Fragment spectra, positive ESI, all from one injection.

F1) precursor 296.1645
strong (>30%): 250.098 [C17H14O2+•] 265.122 [C18H17O2+]
medium (5-30%): 234.104 [C17H14O+•] 236.082 251.102 266.126
weak (<5%): 63.961 63.964 235.076 235.108
Annotation: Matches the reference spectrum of Nuciferine. Formula C19H21NO2, ion [M+H]+, structure COc1cc2c3c(c1OC)-c1ccccc1CC3N(C)CC2. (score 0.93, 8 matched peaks). RT 163 s.

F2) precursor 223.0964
strong (>30%): 55.019 [C3H3O+] 163.075 [C10H11O2+] 191.070 [C11H11O3+] 192.078 [C11H12O3+•]
medium (5-30%): 62.019 155.975 177.055 [C10H9O3+] 177.956 190.062 [C11H10O3+•] 205.086 [C12H13O3+]
Annotation: Tentative: 3,4,5-trimethoxycinnamic aldehyde (C12H14O4, [M+H]+), COc1cc(C=CC=O)cc(OC)c1OC, or a close isomer. Could also be Apiole (C=CCc1cc(OC)c2c(c1OC)OCO2). RT 192 s.

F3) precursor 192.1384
strong (>30%): 119.049 [C8H7O+] 192.138 [C12H18NO+ precursor]
medium (5-30%): 93.070 100.076 [C5H10NO+] 105.070 107.086 119.085 133.101 135.117 175.148
Annotation: Formula C12H17NO, ion [M+H]+. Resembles DEET (CCN(CC)C(=O)c1cccc(C)c1) but not peak for peak; possibly an isomer. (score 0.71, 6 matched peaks). RT 227 s.

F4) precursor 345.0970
strong (>30%): 312.063 [C17H12O6+•] 330.073 [C17H14O7+•] 345.097 [C18H17O7+ precursor]
medium (5-30%): 284.068 [C16H12O5+•] 313.066 331.076
Annotation: [M+H]+ of Eupatorin (C18H16O7); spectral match. COc1ccc(-c2cc(=O)c3c(O)c(OC)c(OC)cc3o2)cc1O. RT 232 s.

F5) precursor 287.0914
strong (>30%): 147.044 [C9H7O2+] 167.034 [C8H7O4+] 287.091 [C16H15O5+ precursor]
weak (<5%): 95.086 109.101 119.049 [C8H7O+] 123.044 [C7H7O2+] 148.047 161.133 168.037
Annotation: Level 2: Sakuranetin | C16H14O5 | [M+H]+ | COc1cc(O)c2c(c1)OC(c1ccc(O)cc1)CC2=O. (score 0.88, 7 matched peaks). RT 250 s.

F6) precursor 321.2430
strong (>30%): 81.071 [C6H9+] 93.070 [C7H9+] 95.086 [C7H11+] 107.086 [C8H11+] 109.102 [C8H13+] 121.102 135.117 147.117 243.211 303.231
Annotation: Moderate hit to aphidicolin, CC1(CO)C(O)CCC2(C)C1CCC1CC3CC12CCC3(O)CO; C20H34O4 as [M+H-H2O]+. The formula is firmer than the structure. RT 275 s.

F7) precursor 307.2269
strong (>30%): 81.070 [C6H9+] 95.086 [C7H11+] 107.086 [C8H11+] 109.102 [C8H13+] 121.101 135.117 173.133 187.148 [C14H19+] 189.164 [C14H21+] 243.210
Annotation: Level 3: C19H30O3 | [M+H]+ | Oxandrolone or isomer | OC1(C)CCC2C3CCC4CC(=O)OCC4(C)C3CCC21C. RT 280 s.

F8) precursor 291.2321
strong (>30%): 81.071 [C6H9+] 85.065 95.086 [C7H11+] 97.065 [C6H9O+] 107.086 [C8H11+] 109.102 [C8H13+] 147.117 215.180 [C16H23+] 255.211 [C19H27+] 273.221 [C19H29O+]
Annotation: Formula C19H30O2, ion [M+H]+. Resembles Androsterone (CC12CCC3C(CCC4CC(O)CCC43C)C1CCC2=O) but not peak for peak; possibly an isomer. Could also be Dihydrotestosterone (CC12CCC3C(CCC4CC(=O)CCC43C)C1CCC2O). RT 292 s.

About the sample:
Species: Euphorbiaceae
Acquired on: Q-Exactive Plus
Study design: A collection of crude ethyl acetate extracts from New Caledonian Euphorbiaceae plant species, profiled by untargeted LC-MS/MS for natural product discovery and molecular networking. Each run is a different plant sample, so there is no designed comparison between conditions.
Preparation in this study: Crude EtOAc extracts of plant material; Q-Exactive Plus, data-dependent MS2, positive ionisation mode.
Setting: New Caledonia
Extract: ethyl acetate
Material: plant crude extract
Method: Q-Exactive Plus, ddMS2, positive mode
Study: New Caledonian Euphorbiaceae part1
Repository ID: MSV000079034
